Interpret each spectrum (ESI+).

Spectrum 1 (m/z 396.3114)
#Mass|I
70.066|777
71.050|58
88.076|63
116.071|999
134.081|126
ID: The ion is C23H42NO4+. Class: Carboxylic acids and derivatives. Confidence 0.98. Observed at 11.6 min.
Fragment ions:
134.081 C5H12NO3+
116.071 C5H10NO2+
88.076 C4H10NO+
71.050 C4H7O+
70.066 C4H8N+

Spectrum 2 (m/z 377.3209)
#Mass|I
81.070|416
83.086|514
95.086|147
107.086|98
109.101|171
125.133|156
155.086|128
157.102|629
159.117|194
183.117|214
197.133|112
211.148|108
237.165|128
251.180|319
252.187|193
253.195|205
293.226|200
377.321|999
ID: The ion is C28H41+. Class: Steroids and steroid derivatives. Confidence 0.94. Observed at 11.7 min.
Fragment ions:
377.321 C28H41+ precursor
293.226 C22H29+ (loss of C6H12)
253.195 C19H25+
252.187 C19H24+•
251.180 C19H23+
237.165 C18H21+
211.148 C16H19+
197.133 C15H17+
183.117 C14H15+
159.117 C12H15+
157.102 C12H13+
155.086 C12H11+
125.133 C9H17+
109.101 C8H13+
107.086 C8H11+
95.086 C7H11+
83.086 C6H11+
81.070 C6H9+
Structure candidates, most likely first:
10% CC(C)C(C)C=CC(C)C1CCC2C3=CC=C4C=CCCC4(C)C3=CCC21C as [M+H]+
3% 1alpha-hydroxyvitamin D2, C=C1C(=CC=C2CCCC3(C)C2CCC3C(C)C=CC(C)C(C)C)CC(O)CC1O as [M+H-2H2O]+
87% other

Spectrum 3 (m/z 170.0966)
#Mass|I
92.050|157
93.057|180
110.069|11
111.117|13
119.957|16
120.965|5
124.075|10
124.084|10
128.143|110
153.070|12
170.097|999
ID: The ion is C12H12N+. Class: Benzene and substituted derivatives. Confidence 1.00. Observed at 11.7 min.
Fragment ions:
170.097 C12H12N+ precursor
153.070 C12H9+ (loss of NH3)
93.057 C6H7N+•
92.050 C6H6N+ (loss of C6H6)

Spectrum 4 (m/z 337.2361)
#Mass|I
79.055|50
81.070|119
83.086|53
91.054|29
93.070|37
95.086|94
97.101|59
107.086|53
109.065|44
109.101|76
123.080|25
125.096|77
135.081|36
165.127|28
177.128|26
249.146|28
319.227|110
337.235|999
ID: No annotation. Observed at 11.7 min.

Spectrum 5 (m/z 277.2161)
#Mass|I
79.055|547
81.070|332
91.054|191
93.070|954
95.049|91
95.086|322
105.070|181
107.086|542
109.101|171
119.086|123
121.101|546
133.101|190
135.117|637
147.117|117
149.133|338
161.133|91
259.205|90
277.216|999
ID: The ion is C18H29O2+. Confidence 1.00. Observed at 11.9 min.
Fragment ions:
277.216 C18H29O2+ precursor
259.205 C18H27O+ (loss of H2O)
161.133 C12H17+
149.133 C11H17+
147.117 C11H15+
135.117 C10H15+
133.101 C10H13+
121.101 C9H13+
119.086 C9H11+
109.101 C8H13+
107.086 C8H11+
105.070 C8H9+
95.086 C7H11+
95.049 C6H7O+
93.070 C7H9+
91.054 C7H7+
81.070 C6H9+
79.055 C6H7+

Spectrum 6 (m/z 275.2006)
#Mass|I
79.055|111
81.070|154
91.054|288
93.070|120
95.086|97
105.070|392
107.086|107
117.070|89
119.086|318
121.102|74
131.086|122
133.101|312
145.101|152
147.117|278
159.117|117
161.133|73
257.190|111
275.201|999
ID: The ion is C18H27O2+. Class: Fatty Acyls. Confidence 1.00. Observed at 11.9 min.
Fragment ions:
275.201 C18H27O2+ precursor
257.190 C18H25O+ (loss of H2O)
161.133 C12H17+
159.117 C12H15+
147.117 C11H15+
145.101 C11H13+
133.101 C10H13+
131.086 C10H11+
121.102 C9H13+
119.086 C9H11+
117.070 C9H9+
107.086 C8H11+
105.070 C8H9+
95.086 C7H11+
93.070 C7H9+
91.054 C7H7+
81.070 C6H9+
79.055 C6H7+

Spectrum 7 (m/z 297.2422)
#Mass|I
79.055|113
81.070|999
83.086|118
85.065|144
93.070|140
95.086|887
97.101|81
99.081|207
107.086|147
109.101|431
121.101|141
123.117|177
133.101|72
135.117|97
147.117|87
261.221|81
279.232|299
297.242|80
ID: The ion is C18H33O3+. Confidence 1.00. Observed at 12.0 min.
Fragment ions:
297.242 C18H33O3+ precursor
279.232 C18H31O2+ (loss of H2O)
261.221 C18H29O+ (loss of 2 H2O)
147.117 C11H15+
135.117 C10H15+
133.101 C10H13+
123.117 C9H15+
121.101 C9H13+
109.101 C8H13+
107.086 C8H11+
99.081 C6H11O+
97.101 C7H13+
95.086 C7H11+
93.070 C7H9+
85.065 C5H9O+
83.086 C6H11+
81.070 C6H9+
79.055 C6H7+

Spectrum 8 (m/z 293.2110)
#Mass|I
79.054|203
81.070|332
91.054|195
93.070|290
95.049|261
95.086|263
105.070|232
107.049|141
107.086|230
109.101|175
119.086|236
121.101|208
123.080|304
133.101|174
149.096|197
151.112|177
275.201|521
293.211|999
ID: The ion is C18H29O3+. Class: Fatty Acyls. Confidence 1.00. Observed at 12.0 min.
Fragment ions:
293.211 C18H29O3+ precursor
275.201 C18H27O2+ (loss of H2O)
151.112 C10H15O+
149.096 C10H13O+
133.101 C10H13+
123.080 C8H11O+
121.101 C9H13+
119.086 C9H11+
109.101 C8H13+
107.086 C8H11+
107.049 C7H7O+
105.070 C8H9+
95.086 C7H11+
95.049 C6H7O+
93.070 C7H9+
91.054 C7H7+
81.070 C6H9+
79.054 C6H7+

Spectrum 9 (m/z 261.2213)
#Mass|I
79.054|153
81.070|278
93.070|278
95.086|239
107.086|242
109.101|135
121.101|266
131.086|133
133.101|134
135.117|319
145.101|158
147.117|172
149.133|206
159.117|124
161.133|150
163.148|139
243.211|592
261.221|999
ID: The ion is C18H29O+. Confidence 1.00. Observed at 12.0 min.
Fragment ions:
261.221 C18H29O+ precursor
243.211 C18H27+ (loss of H2O)
163.148 C12H19+ (loss of C6H10O)
161.133 C12H17+
159.117 C12H15+
149.133 C11H17+
147.117 C11H15+
145.101 C11H13+
135.117 C10H15+
133.101 C10H13+
131.086 C10H11+
121.101 C9H13+
109.101 C8H13+
107.086 C8H11+
95.086 C7H11+
93.070 C7H9+
81.070 C6H9+
79.054 C6H7+

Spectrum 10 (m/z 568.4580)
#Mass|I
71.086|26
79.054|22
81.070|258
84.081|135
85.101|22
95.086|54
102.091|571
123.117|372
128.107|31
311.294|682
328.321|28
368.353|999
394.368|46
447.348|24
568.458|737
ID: The ion is C33H62NO6+. Class: Fatty Acyls. Confidence 0.99. Observed at 12.0 min.
Fragment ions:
568.458 C33H62NO6+ precursor
394.368 C25H48NO2+
368.353 C23H46NO2+
311.294 C20H39O2+
123.117 C9H15+
102.091 C5H12NO+
95.086 C7H11+
84.081 C5H10N+
81.070 C6H9+

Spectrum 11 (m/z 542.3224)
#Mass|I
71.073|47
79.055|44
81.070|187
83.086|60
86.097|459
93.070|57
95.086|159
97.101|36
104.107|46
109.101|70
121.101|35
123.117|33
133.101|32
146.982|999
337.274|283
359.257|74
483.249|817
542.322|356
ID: Likely formula C26H50NO7P ([M+Na]+, ion C26H50NNaO7P+). Class: Glycerophospholipids. Confidence 0.98. Observed at 12.0 min.
Fragment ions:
542.322 C26H50NNaO7P+ precursor
483.249 C23H41NaO7P+ (loss of C3H9N)
359.257 C21H36NaO3+
337.274 C21H37O3+
146.982 C2H5NaO4P+
109.101 C8H13+
104.107 C5H14NO+
95.086 C7H11+
93.070 C7H9+
86.097 C5H12N+
83.086 C6H11+
81.070 C6H9+
79.055 C6H7+

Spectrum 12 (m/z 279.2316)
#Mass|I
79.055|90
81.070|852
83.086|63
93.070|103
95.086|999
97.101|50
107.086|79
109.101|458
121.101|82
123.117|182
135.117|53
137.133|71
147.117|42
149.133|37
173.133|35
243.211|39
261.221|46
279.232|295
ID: FA 18:3, C18H30O2, [M+H]+ (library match). (fatty acid) May be an in-source fragment of scan 7. Observed at 12.0 min.
Fragment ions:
279.232 C18H31O2+ precursor
261.221 C18H29O+ (loss of H2O)
243.211 C18H27+ (loss of 2 H2O)
149.133 C11H17+
147.117 C11H15+
137.133 C10H17+
135.117 C10H15+
123.117 C9H15+
121.101 C9H13+
109.101 C8H13+
107.086 C8H11+
97.101 C7H13+
95.086 C7H11+
93.070 C7H9+
83.086 C6H11+
81.070 C6H9+
79.055 C6H7+

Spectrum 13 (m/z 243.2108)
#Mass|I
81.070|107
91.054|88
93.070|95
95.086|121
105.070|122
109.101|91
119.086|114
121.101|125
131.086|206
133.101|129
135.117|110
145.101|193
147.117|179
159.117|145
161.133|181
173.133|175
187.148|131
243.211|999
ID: The ion is C18H27+. Confidence 1.00. Observed at 12.0 min.
Fragment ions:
243.211 C18H27+ precursor
187.148 C14H19+ (loss of C4H8)
173.133 C13H17+ (loss of C5H10)
161.133 C12H17+ (loss of C6H10)
159.117 C12H15+ (loss of C6H12)
147.117 C11H15+ (loss of C7H12)
145.101 C11H13+ (loss of C7H14)
135.117 C10H15+
133.101 C10H13+
131.086 C10H11+
121.101 C9H13+
119.086 C9H11+
109.101 C8H13+
105.070 C8H9+
95.086 C7H11+
93.070 C7H9+
91.054 C7H7+
81.070 C6H9+

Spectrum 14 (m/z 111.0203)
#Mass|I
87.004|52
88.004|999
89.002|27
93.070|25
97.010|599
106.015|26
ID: No annotation. Observed at 12.0 min.

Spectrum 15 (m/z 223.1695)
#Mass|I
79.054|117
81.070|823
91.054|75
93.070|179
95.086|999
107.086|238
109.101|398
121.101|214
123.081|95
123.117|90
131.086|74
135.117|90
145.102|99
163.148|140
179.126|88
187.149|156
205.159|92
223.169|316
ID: The ion is C14H23O2+. Confidence 1.00. Observed at 12.0 min.
Fragment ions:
223.169 C14H23O2+ precursor
205.159 C14H21O+ (loss of H2O)
187.149 C14H19+ (loss of 2 H2O)
163.148 C12H19+ (loss of C2H4O2)
145.102 C11H13+ (loss of C3H10O2)
135.117 C10H15+ (loss of C4H8O2)
123.117 C9H15+
123.081 C8H11O+
121.101 C9H13+
109.101 C8H13+
107.086 C8H11+
95.086 C7H11+
93.070 C7H9+
91.054 C7H7+
81.070 C6H9+
79.054 C6H7+

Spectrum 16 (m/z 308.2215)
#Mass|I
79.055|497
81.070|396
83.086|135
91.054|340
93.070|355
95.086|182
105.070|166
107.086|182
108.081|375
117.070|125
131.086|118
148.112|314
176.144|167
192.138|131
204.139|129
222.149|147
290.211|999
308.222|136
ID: The ion is C18H30NO3+. Confidence 0.99. Observed at 12.0 min.
Fragment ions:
308.222 C18H30NO3+ precursor
290.211 C18H28NO2+ (loss of H2O)
222.149 C13H20NO2+ (loss of C5H10O)
204.139 C13H18NO+
192.138 C12H18NO+
176.144 C12H18N+
148.112 C10H14N+
131.086 C10H11+
117.070 C9H9+
108.081 C7H10N+
107.086 C8H11+
105.070 C8H9+
95.086 C7H11+
93.070 C7H9+
91.054 C7H7+
83.086 C6H11+
81.070 C6H9+
79.055 C6H7+

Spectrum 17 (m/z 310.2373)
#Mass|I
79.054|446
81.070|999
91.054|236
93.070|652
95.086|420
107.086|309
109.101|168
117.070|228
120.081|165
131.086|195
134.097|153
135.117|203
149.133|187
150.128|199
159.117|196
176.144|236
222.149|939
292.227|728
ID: The ion is C18H32NO3+. Confidence 0.99. Observed at 12.0 min.
Fragment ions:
292.227 C18H30NO2+ (loss of H2O)
222.149 C13H20NO2+ (loss of C5H12O)
176.144 C12H18N+
159.117 C12H15+
150.128 C10H16N+
149.133 C11H17+
135.117 C10H15+
134.097 C9H12N+
131.086 C10H11+
120.081 C8H10N+
117.070 C9H9+
109.101 C8H13+
107.086 C8H11+
95.086 C7H11+
93.070 C7H9+
91.054 C7H7+
81.070 C6H9+
79.054 C6H7+

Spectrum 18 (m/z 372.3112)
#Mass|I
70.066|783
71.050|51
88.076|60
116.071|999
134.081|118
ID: The ion is C21H42NO4+. Confidence 1.00. Observed at 12.1 min.
Fragment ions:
134.081 C5H12NO3+
116.071 C5H10NO2+
88.076 C4H10NO+
71.050 C4H7O+
70.066 C4H8N+

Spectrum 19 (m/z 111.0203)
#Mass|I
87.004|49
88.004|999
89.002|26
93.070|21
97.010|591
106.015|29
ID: No annotation. Observed at 12.1 min.

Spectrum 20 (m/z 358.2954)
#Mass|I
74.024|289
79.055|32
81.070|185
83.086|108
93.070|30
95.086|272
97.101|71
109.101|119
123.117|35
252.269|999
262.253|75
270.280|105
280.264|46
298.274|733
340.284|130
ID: The ion is C20H40NO4+. Class: Carboxylic acids and derivatives. Confidence 1.00. Observed at 12.2 min.
Fragment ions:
340.284 C20H38NO3+ (loss of H2O)
298.274 C18H36NO2+ (loss of C2H4O2)
280.264 C18H34NO+ (loss of C2H6O3)
270.280 C17H36NO+ (loss of C3H4O3)
262.253 C18H32N+ (loss of C2H8O4)
252.269 C17H34N+
109.101 C8H13+
97.101 C7H13+
95.086 C7H11+
83.086 C6H11+
81.070 C6H9+
74.024 C2H4NO2+

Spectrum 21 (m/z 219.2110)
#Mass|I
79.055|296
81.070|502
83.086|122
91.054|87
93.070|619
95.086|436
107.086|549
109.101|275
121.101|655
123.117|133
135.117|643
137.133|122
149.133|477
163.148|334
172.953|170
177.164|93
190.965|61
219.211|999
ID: The ion is C16H27+. Confidence 1.00. Observed at 12.2 min.
Fragment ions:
219.211 C16H27+ precursor
177.164 C13H21+ (loss of C3H6)
163.148 C12H19+ (loss of C4H8)
149.133 C11H17+ (loss of C5H10)
137.133 C10H17+ (loss of C6H10)
135.117 C10H15+ (loss of C6H12)
123.117 C9H15+ (loss of C7H12)
121.101 C9H13+ (loss of C7H14)
109.101 C8H13+
107.086 C8H11+
95.086 C7H11+
93.070 C7H9+
91.054 C7H7+
83.086 C6H11+
81.070 C6H9+
79.055 C6H7+

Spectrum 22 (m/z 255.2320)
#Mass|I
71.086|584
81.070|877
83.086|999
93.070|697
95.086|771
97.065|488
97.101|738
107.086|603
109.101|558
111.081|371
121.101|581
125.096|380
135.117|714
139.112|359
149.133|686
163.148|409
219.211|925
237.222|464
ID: The ion is C16H31O2+. Class: Fatty Acyls. Confidence 1.00. Observed at 12.2 min.
Fragment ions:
237.222 C16H29O+ (loss of H2O)
219.211 C16H27+ (loss of 2 H2O)
139.112 C9H15O+
135.117 C10H15+
125.096 C8H13O+
121.101 C9H13+
111.081 C7H11O+
109.101 C8H13+
107.086 C8H11+
97.101 C7H13+
97.065 C6H9O+
95.086 C7H11+
93.070 C7H9+
83.086 C6H11+
81.070 C6H9+
71.086 C5H11+

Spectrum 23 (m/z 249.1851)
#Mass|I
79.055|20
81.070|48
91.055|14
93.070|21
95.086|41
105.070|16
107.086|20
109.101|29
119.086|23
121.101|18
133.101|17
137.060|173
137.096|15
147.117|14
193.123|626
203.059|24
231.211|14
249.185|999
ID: The ion is C16H25O2+. Confidence 1.00. Observed at 12.3 min.
Fragment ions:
249.185 C16H25O2+ precursor
193.123 C12H17O2+ (loss of C4H8)
137.060 C8H9O2+
109.101 C8H13+
95.086 C7H11+
81.070 C6H9+

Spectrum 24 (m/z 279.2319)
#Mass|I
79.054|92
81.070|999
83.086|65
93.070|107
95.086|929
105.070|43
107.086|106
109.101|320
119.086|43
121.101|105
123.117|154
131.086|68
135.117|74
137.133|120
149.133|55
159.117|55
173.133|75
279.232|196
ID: FA 18:3, C18H30O2, [M+H]+ (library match). Belongs to fatty acid. Observed at 12.3 min.
Fragment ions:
279.232 C18H31O2+ precursor
149.133 C11H17+
137.133 C10H17+
135.117 C10H15+
131.086 C10H11+
123.117 C9H15+
121.101 C9H13+
119.086 C9H11+
109.101 C8H13+
107.086 C8H11+
105.070 C8H9+
95.086 C7H11+
93.070 C7H9+
83.086 C6H11+
81.070 C6H9+
79.054 C6H7+

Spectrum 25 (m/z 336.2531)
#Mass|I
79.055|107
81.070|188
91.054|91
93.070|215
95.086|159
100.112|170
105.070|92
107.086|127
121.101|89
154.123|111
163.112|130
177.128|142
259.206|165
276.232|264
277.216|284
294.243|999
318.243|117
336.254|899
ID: The ion is C20H34NO3+. Confidence 1.00. Observed at 12.3 min.
Fragment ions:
336.254 C20H34NO3+ precursor
318.243 C20H32NO2+ (loss of H2O)
294.243 C18H32NO2+ (loss of C2H2O)
277.216 C18H29O2+ (loss of C2H5NO)
276.232 C18H30NO+ (loss of C2H4O2)
259.206 C18H27O+ (loss of C2H7NO2)
177.128 C12H17O+
163.112 C11H15O+
154.123 C9H16NO+
121.101 C9H13+
107.086 C8H11+
105.070 C8H9+
100.112 C6H14N+
95.086 C7H11+
93.070 C7H9+
91.054 C7H7+
81.070 C6H9+
79.055 C6H7+

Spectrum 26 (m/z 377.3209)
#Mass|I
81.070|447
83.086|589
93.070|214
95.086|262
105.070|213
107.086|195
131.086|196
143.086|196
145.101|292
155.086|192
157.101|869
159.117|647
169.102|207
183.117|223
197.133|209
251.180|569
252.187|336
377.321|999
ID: The ion is C28H41+. Class: Steroids and steroid derivatives. Confidence 0.94. Observed at 12.4 min.
Fragment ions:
377.321 C28H41+ precursor
252.187 C19H24+•
251.180 C19H23+
197.133 C15H17+
183.117 C14H15+
169.102 C13H13+
159.117 C12H15+
157.101 C12H13+
155.086 C12H11+
145.101 C11H13+
143.086 C11H11+
131.086 C10H11+
107.086 C8H11+
105.070 C8H9+
95.086 C7H11+
93.070 C7H9+
83.086 C6H11+
81.070 C6H9+
Structure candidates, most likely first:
10% CC(C)C(C)C=CC(C)C1CCC2C3=CC=C4C=CCCC4(C)C3=CCC21C as [M+H]+
3% 1alpha-hydroxyvitamin D2, C=C1C(=CC=C2CCCC3(C)C2CCC3C(C)C=CC(C)C(C)C)CC(O)CC1O as [M+H-2H2O]+
87% other

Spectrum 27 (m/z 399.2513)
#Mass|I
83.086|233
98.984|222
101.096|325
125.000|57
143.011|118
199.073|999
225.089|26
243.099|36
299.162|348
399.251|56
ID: [M+H]+, C18H39O7P, CCCCOCCOP(=O)(OCCOCCCC)OCCOCCCC, Tri(butoxyethyl)phosphate [level 2]. Class: Organic acids and derivatives > Organic phosphoric acids and derivatives. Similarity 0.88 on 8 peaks. Observed at 12.4 min.
Fragment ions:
399.251 C18H40O7P+ precursor
299.162 C12H28O6P+ (*OP(=O)(OCCOCCCC)OCCOCCCC)
243.099 C8H20O6P+
225.089 C8H18O5P+
199.073 C6H16O5P+
143.011 C2H8O5P+
125.000 C2H6O4P+
101.096 C6H13O+ (*CCOCCCC)
98.984 H4O4P+
83.086 C6H11+

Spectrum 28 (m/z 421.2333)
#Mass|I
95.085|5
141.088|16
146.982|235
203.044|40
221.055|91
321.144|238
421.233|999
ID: Likely formula C18H39O7P ([M+Na]+, ion C18H39NaO7P+). Class: Organic phosphoric acids and derivatives. Confidence 1.00. Observed at 12.4 min.
Fragment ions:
421.233 C18H39NaO7P+ precursor
321.144 C12H27NaO6P+
221.055 C6H15NaO5P+
203.044 C6H13NaO4P+
146.982 C2H5NaO4P+
141.088 C6H14NaO2+
Structure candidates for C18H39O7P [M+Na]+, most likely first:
17% Tri(butoxyethyl)phosphate, CCCCOCCOP(=O)(OCCOCCCC)OCCOCCCC
83% other

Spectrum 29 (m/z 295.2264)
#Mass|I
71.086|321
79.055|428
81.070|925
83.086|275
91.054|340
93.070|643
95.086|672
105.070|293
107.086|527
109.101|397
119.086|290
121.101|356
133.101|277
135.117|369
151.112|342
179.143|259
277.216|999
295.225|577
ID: Level 3: C18H30O3 | [M+H]+ | FA 18:3;O or isomer. Only the carbons, unsaturation and extra oxygens of the chain are known. Belongs to fatty acid. Observed at 12.4 min.
Fragment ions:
295.225 C18H31O3+ precursor
277.216 C18H29O2+ (loss of H2O)
179.143 C12H19O+
151.112 C10H15O+
135.117 C10H15+
133.101 C10H13+
121.101 C9H13+
119.086 C9H11+
109.101 C8H13+
107.086 C8H11+
105.070 C8H9+
95.086 C7H11+
93.070 C7H9+
91.054 C7H7+
83.086 C6H11+
81.070 C6H9+
79.055 C6H7+
71.086 C5H11+

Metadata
Source: Penicillium
Mass spectrometer: Q Exactive
Preparation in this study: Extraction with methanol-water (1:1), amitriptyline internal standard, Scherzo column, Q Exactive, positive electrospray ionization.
Extract: methanol-water (1:1)
Method: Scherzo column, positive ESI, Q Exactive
Material: fungal Mycelia
Time: 24 h
Project: Tomato Endophyte Positive Mode
Repository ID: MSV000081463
